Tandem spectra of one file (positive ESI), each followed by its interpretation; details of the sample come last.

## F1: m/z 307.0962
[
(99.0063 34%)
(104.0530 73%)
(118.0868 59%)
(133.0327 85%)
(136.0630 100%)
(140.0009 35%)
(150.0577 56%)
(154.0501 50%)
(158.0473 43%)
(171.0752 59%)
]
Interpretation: Composition C11H19N2O6S+; not identified further. Likely class: Carboxylic acids and derivatives. Estimated probability 1.00. Retention time: 41 s.
Fragment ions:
104.0530 C4H10NS+
118.0868 C5H12NO2+
136.0630 C7H8N2O+•
140.0009 C2H6NO4S+
150.0577 C5H12NO2S+
154.0501 C7H8NO3+
158.0473 C9H6N2O+•
171.0752 C7H11N2O3+

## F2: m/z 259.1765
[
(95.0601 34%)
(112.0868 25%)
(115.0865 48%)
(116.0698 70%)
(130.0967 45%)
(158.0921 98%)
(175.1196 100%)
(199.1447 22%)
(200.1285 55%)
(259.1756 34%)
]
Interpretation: Likely formula C11H22N4O3 ([M+H]+, ion C11H23N4O3+). Likely class: Carboxylic acids and derivatives. Estimated probability 0.96. Retention time: 42 s.
Fragment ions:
95.0601 C5H7N2+
112.0868 C5H10N3+
115.0865 C5H11N2O+
116.0698 C5H10NO2+
130.0967 C5H12N3O+
158.0921 C6H12N3O2+
175.1196 C6H15N4O2+ (C5H8O lost)
199.1447 C10H19N2O2+ (CH4N2O lost)
200.1285 C10H18NO3+ (CH5N3 lost)
259.1756 C11H23N4O3+ precursor
Possible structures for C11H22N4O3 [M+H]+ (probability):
Arg-C5:0, CCCCC(=O)NC(CCCNC(=N)N)C(=O)O (in silico): 12%
CC(C)CC(=O)NC(CCCNC(=N)N)C(=O)O (in silico): 6%
other: 82%

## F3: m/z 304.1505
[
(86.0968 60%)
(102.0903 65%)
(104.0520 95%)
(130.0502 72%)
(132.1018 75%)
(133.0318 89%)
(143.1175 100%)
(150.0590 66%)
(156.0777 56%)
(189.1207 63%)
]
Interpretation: Likely formula C12H21N3O6 ([M+H]+, ion C12H22N3O6+). Estimated probability 0.95. Retention time: 48 s.
Fragment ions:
86.0968 C5H12N+
102.0903 C5H12NO+
130.0502 C5H8NO3+
132.1018 C6H14NO2+
143.1175 C7H15N2O+

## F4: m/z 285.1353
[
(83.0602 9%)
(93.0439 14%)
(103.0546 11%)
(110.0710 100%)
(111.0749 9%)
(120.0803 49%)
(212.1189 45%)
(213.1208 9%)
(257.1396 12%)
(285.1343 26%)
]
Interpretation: Composition C15H17N4O2+; not identified further. Likely class: Carboxylic acids and derivatives. Estimated probability 1.00. Retention time: 49 s.
Fragment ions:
83.0602 C4H7N2+
93.0439 C5H5N2+
103.0546 C8H7+
110.0710 C5H8N3+
120.0803 C8H10N+
212.1189 C13H14N3+ (C2H3NO2 lost)
257.1396 C14H17N4O+ (CO lost)
285.1343 C15H17N4O2+ precursor
Possible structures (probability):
CYCLO(-HIS-PHE), O=C1NC(Cc2cnc[nH]2)C(=O)NC1Cc1ccccc1 as [M+H]+: 49%
Phe-his, NC(Cc1ccccc1)C(=O)NC(Cc1cnc[nH]1)C(=O)O as [M+H-H2O]+: 14%
other: 37%

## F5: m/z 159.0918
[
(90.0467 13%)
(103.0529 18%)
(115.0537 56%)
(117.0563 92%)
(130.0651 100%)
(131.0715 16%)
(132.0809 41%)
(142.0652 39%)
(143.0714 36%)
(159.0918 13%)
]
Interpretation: Likely formula C10H10N2 ([M+H]+, ion C10H11N2+). Likely class: Indoles and derivatives. Estimated probability 0.91. Retention time: 55 s.
Fragment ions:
90.0467 C7H6+•
115.0537 C9H7+ (CH4N2 lost)
117.0563 C8H7N+•
130.0651 C9H8N+ (CH3N lost)
132.0809 C9H10N+ (HCN lost)
142.0652 C10H8N+ (NH3 lost)
159.0918 C10H11N2+ precursor
Possible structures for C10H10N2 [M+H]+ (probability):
1,2,3,4-tetrahydropyrrolo[2,3-b]indole, c1ccc2c3c([nH]c2c1)NCC3: 39%
3-(aziridin-2-yl)-1H-indole, c1ccc2c(C3CN3)c[nH]c2c1: 10%
2-(1H-indol-3-yl)ethanimine, N=CCc1c[nH]c2ccccc12: 6%
other: 45%

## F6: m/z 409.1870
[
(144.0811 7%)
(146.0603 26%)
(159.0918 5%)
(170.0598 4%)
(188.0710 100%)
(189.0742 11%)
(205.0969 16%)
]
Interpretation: Composition C22H25N4O4+; not identified further. Estimated probability 0.99. Retention time: 56 s.
Fragment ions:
144.0811 C10H10N+
146.0603 C9H8NO+
159.0918 C10H11N2+
170.0598 C11H8NO+
188.0710 C11H10NO2+
205.0969 C11H13N2O2+
Possible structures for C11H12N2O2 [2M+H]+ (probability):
Tryptophan, NC(Cc1c[nH]c2ccccc12)C(=O)O: 30%
other: 70%

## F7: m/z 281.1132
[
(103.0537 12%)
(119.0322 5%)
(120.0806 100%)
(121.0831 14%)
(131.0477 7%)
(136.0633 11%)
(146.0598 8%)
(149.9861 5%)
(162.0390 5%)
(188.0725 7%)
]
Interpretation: Likely formula C13H16N2O5 ([M+H]+, ion C13H17N2O5+). Estimated probability 0.91. Retention time: 57 s.
Fragment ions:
103.0537 C8H7+
120.0806 C8H10N+
136.0633 C7H8N2O+•
146.0598 C9H8NO+
162.0390 C5H8NO5+
Possible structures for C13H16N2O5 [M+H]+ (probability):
beta-aspartyl-phenylalanine, NC(CC(=O)NC(Cc1ccccc1)C(=O)O)C(=O)O: 54%
Asp-Phe, NC(CC(=O)O)C(=O)NC(Cc1ccccc1)C(=O)O: 6%
other: 40%

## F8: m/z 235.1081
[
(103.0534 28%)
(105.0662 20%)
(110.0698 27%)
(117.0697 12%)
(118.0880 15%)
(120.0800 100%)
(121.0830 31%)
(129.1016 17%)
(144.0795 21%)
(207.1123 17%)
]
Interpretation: Composition C12H15N2O3+; not identified further. Estimated probability 0.94. Retention time: 66 s.
Fragment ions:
103.0534 C8H7+
105.0662 C3H9N2O2+
117.0697 C9H9+
120.0800 C8H10N+
207.1123 C11H15N2O2+ (CO lost)
Possible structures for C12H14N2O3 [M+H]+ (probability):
CYCLO(-PHE-SER), O=C1NC(Cc2ccccc2)C(=O)NC1CO: 11%
other: 89%

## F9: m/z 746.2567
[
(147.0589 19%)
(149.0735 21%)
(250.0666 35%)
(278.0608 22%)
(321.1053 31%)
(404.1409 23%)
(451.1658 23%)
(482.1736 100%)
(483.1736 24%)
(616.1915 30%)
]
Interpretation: Level 4: C28H48N3O16PS | [M+H]+. Retention time: 77 s.
Fragment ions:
147.0589 C5H11N2OS+
149.0735 C5H13N2OS+

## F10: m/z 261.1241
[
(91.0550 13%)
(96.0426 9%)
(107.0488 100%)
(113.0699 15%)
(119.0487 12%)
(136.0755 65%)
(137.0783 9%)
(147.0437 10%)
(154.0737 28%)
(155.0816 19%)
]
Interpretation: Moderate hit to cyclo(tyrosyl-prolyl), O=C1C(Cc2ccc(O)cc2)N=C(O)C2CCCN12; C14H16N2O3 as [M+H]+. The formula is firmer than the structure. Retention time: 83 s.
Fragment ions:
91.0550 C7H7+
107.0488 C7H7O+
113.0699 C5H9N2O+
119.0487 C8H7O+
136.0755 C8H10NO+
147.0437 C9H7O2+
154.0737 C7H10N2O2+•
155.0816 C7H11N2O2+

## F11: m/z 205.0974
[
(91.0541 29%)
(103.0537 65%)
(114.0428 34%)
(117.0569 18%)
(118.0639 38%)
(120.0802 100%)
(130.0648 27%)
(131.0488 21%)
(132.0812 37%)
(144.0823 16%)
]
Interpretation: Composition C11H13N2O2+; not identified further. Likely class: Carboxylic acids and derivatives. Estimated probability 0.97. Retention time: 84 s.
Fragment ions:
91.0541 C7H7+
103.0537 C8H7+
117.0569 C8H7N+•
120.0802 C8H10N+ (C3H3NO2 lost)
130.0648 C9H8N+ (C2H5NO2 lost)
131.0488 C9H7O+ (C2H6N2O lost)
132.0812 C9H10N+ (C2H3NO2 lost)

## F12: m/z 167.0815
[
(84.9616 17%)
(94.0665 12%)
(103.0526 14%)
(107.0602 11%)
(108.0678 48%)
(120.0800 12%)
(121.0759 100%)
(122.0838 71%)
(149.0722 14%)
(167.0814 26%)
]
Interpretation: Likely formula C8H10N2O2 ([M+H]+, ion C8H11N2O2+). Estimated probability 0.93. Retention time: 85 s.
Fragment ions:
107.0602 C6H7N2+ (C2H4O2 lost)
108.0678 C6H8N2+•
121.0759 C7H9N2+ (CH2O2 lost)
122.0838 C7H10N2+•
167.0814 C8H11N2O2+ precursor

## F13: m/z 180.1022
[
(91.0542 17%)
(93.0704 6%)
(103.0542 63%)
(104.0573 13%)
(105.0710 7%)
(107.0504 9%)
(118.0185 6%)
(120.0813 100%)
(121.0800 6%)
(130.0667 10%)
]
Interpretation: Likely formula C10H13NO2 ([M+H]+, ion C10H14NO2+). Estimated probability 0.92. Retention time: 86 s.
Fragment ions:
91.0542 C7H7+ (C3H7NO2 lost)
93.0704 C7H9+ (C3H5NO2 lost)
103.0542 C8H7+ (C2H7NO2 lost)
120.0813 C8H10N+ (C2H4O2 lost)

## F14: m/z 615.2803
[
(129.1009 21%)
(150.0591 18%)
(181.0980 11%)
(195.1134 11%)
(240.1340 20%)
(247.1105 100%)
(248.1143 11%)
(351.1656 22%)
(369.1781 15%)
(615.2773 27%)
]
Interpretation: Likely formula C26H42N6O9S ([M+H]+, ion C26H43N6O9S+). Likely class: Polypeptides. Estimated probability 0.91. Retention time: 88 s.
Fragment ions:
150.0591 C5H12NO2S+
181.0980 C9H13N2O2+
195.1134 C10H15N2O2+
240.1340 C11H18N3O3+
615.2773 C26H43N6O9S+ precursor
Possible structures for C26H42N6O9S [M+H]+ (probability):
CSCCC(NC(=O)C1CCCN1C(=O)C(CCC(=O)O)NC(=O)C(CCCCN)NC(=O)C1CCC(=O)N1)C(=O)O (in silico): 23%
other: 77%

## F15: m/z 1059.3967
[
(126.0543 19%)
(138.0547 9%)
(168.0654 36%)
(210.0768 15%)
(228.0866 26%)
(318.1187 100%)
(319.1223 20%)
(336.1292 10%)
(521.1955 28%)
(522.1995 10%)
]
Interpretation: Unassigned. Retention time: 135 s.

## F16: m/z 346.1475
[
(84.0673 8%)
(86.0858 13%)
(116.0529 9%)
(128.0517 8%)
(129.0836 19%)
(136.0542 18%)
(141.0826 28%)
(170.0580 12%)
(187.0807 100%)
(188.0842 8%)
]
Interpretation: Not annotated. Retention time: 163 s.

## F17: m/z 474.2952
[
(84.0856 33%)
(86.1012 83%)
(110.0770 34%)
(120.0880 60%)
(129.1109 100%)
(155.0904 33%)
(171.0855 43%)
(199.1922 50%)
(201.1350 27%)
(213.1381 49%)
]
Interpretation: Not annotated. Retention time: 199 s.

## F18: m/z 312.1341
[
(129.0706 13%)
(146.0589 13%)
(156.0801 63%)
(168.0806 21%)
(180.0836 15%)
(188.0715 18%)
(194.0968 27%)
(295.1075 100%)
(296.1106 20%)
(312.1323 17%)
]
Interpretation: Likely formula C17H17N3O3 ([M+H]+, ion C17H18N3O3+). Estimated probability 0.96. Retention time: 245 s.
Fragment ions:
129.0706 C10H9+
146.0589 C9H8NO+
156.0801 C11H10N+
168.0806 C12H10N+
188.0715 C11H10NO2+
194.0968 C14H12N+
295.1075 C17H15N2O3+ (NH3 lost)
312.1323 C17H18N3O3+ precursor

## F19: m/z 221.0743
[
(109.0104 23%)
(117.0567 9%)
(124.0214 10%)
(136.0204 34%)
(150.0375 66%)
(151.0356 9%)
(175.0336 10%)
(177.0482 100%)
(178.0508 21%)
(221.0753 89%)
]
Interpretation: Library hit: 2-(4-Morpholinyl)benzothiazole; C11H12N2OS; [M+H]+; c1ccc2sc(N3CCOCC3)nc2c1. Retention time: 254 s.
Fragment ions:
109.0104 C6H5S+
124.0214 C6H6NS+ (C5H7NO lost)
150.0375 C8H8NS+ (C3H5NO lost)
177.0482 C9H9N2S+ (C2H4O lost)
221.0753 C11H13N2OS+ precursor

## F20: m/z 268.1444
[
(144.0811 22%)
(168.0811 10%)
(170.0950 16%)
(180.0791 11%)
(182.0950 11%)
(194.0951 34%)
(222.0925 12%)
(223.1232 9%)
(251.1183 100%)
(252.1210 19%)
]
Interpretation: Likely formula C16H17N3O ([M+H]+, ion C16H18N3O+). Estimated probability 0.96. Retention time: 263 s.
Fragment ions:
144.0811 C10H10N+
168.0811 C12H10N+
194.0951 C14H12N+ (C2H6N2O lost)
222.0925 C15H12NO+ (CH6N2 lost)
223.1232 C15H15N2+ (CH3NO lost)
251.1183 C16H15N2O+ (NH3 lost)
Possible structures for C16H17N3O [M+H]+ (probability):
NC(=O)C1=CN2CCc3c([nH]c4ccccc34)C2CC1 (in silico): 15%
other: 85%

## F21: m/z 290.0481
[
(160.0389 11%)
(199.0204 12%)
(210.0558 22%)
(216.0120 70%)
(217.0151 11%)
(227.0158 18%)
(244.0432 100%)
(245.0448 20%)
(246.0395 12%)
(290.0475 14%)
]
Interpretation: Likely formula C14H11NO4S ([M+H]+, ion C14H12NO4S+). Likely class: Naphthalenes. Estimated probability 0.96. Retention time: 276 s.
Fragment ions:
160.0389 C9H6NO2+
199.0204 C12H7OS+ (C2H5NO3 lost)
210.0558 C13H8NO2+ (CH4O2S lost)
216.0120 C11H6NO2S+ (C3H6O2 lost)
227.0158 C13H7O2S+ (CH5NO2 lost)
244.0432 C13H10NO2S+ (CH2O2 lost)
290.0475 C14H12NO4S+ precursor
Possible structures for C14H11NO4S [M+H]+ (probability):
O=C1C2=C(SCCC(C(=O)O)N2)C(=O)c2ccccc21 (in silico): 20%
other: 80%

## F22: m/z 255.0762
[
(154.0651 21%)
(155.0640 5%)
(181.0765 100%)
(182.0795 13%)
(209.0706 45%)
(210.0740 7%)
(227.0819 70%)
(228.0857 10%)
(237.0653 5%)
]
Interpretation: Likely formula C14H10N2O3 ([M+H]+, ion C14H11N2O3+). Estimated probability 0.97. Retention time: 276 s.
Fragment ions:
154.0651 C11H8N+
181.0765 C12H9N2+ (C2H2O3 lost)
209.0706 C13H9N2O+ (CH2O2 lost)
227.0819 C13H11N2O2+ (CO lost)
237.0653 C14H9N2O2+ (H2O lost)
Possible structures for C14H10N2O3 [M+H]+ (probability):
9H-Pyrido(3,4-b)indole-3-carboxylic acid, 1-acetyl-, CC(=O)c1nc(C(=O)O)cc2c1[nH]c1ccccc12: 15%
O=C(O)c1cc2c([nH]c3ccccc32)c(C=CO)n1 (in silico): 10%
other: 75%

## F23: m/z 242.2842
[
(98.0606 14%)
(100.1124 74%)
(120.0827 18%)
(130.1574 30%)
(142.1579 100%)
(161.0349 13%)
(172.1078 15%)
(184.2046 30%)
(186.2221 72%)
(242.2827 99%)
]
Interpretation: Composition C16H36N+; not identified further. Likely class: Organonitrogen compounds. Estimated probability 1.00. Retention time: 290 s.
Fragment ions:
100.1124 C6H14N+
142.1579 C9H20N+
184.2046 C12H26N+ (C4H10 lost)
186.2221 C12H28N+ (C4H8 lost)
242.2827 C16H36N+ precursor

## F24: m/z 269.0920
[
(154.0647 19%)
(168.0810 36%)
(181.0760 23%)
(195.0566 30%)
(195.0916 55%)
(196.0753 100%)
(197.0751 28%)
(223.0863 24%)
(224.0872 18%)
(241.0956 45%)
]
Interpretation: Composition C15H13N2O3+; not identified further. Estimated probability 0.96. Retention time: 306 s.
Fragment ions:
154.0647 C11H8N+
168.0810 C12H10N+
181.0760 C12H9N2+ (C3H4O3 lost)
195.0916 C13H11N2+ (C2H2O3 lost)
196.0753 C13H10NO+ (C2H3NO2 lost)
223.0863 C14H11N2O+ (CH2O2 lost)
241.0956 C14H13N2O2+ (CO lost)

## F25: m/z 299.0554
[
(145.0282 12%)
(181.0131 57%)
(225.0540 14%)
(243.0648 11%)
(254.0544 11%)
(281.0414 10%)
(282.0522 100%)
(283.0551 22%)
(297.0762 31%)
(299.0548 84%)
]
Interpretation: Likely formula C16H10O6 ([M+H]+, ion C16H11O6+). Estimated probability 0.99. Retention time: 314 s.
Fragment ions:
145.0282 C9H5O2+
181.0131 C8H5O5+
225.0540 C14H9O3+ (C2H2O3 lost)
243.0648 C14H11O4+ (C2O2 lost)
282.0522 C16H10O5+•
299.0548 C16H11O6+ precursor
Possible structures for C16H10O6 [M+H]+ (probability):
Irisone B, O=c1c(-c2ccccc2O)coc2cc3c(c(O)c12)OCO3: 36%
other: 64%

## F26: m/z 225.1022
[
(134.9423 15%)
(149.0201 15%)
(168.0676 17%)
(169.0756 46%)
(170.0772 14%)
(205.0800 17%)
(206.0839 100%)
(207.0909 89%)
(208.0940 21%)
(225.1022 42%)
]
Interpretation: Composition C14H13N2O+; not identified further. Estimated probability 0.93. Retention time: 329 s.
Fragment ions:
168.0676 C11H8N2+•
169.0756 C11H9N2+ (C3H4O lost)
206.0839 C14H10N2+•
207.0909 C14H11N2+ (H2O lost)
225.1022 C14H13N2O+ precursor

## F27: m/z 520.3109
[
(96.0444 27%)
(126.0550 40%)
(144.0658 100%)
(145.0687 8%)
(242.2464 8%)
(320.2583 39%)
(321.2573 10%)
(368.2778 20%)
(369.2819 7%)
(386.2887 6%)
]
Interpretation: Likely formula C25H45NO10 ([M+H]+, ion C25H46NO10+). Estimated probability 0.95. Retention time: 357 s.
Fragment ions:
96.0444 C5H6NO+
126.0550 C6H8NO2+
144.0658 C6H10NO3+
242.2464 C15H32NO+
320.2583 C20H34NO2+
321.2573 C24H33+
368.2778 C21H38NO4+
386.2887 C21H40NO5+

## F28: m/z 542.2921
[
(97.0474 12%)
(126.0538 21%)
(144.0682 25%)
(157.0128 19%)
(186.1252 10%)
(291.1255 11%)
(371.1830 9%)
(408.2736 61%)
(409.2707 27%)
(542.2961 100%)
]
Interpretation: Likely formula C25H45NO10 ([M+Na]+, ion C25H45NNaO10+). This ion alone may not settle the call. Estimated probability 0.91. Retention time: 357 s.
Fragment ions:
126.0538 C6H8NO2+
157.0128 C6H5O5+
186.1252 C11H17NNa+
291.1255 C19H17NO2+•
371.1830 C22H27O5+
542.2961 C25H45NNaO10+ precursor

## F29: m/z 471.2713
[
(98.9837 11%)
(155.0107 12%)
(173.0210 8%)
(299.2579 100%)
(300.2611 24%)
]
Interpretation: [M+H]+ of LPG 15:0, C21H43O9P. Estimated probability 0.96. Retention time: 375 s.
Fragment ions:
98.9837 H4O4P+
155.0107 C3H8O5P+
173.0210 C3H10O6P+
299.2579 C18H35O3+

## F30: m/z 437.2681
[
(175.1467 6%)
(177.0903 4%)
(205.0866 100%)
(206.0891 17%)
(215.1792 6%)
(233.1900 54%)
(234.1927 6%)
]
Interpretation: Composition C28H37O4+; not identified further. Estimated probability 0.91. Retention time: 418 s.
Fragment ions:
177.0903 C11H13O2+
205.0866 C12H13O3+
215.1792 C16H23+
233.1900 C16H25O+

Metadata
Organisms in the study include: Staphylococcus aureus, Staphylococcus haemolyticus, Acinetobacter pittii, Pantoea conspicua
Instrument: maXis
Method: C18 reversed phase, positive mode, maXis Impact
Material: bacterial isolate extract
Extract: 50% methanol
Title: Metabolome vs Metagenome Project
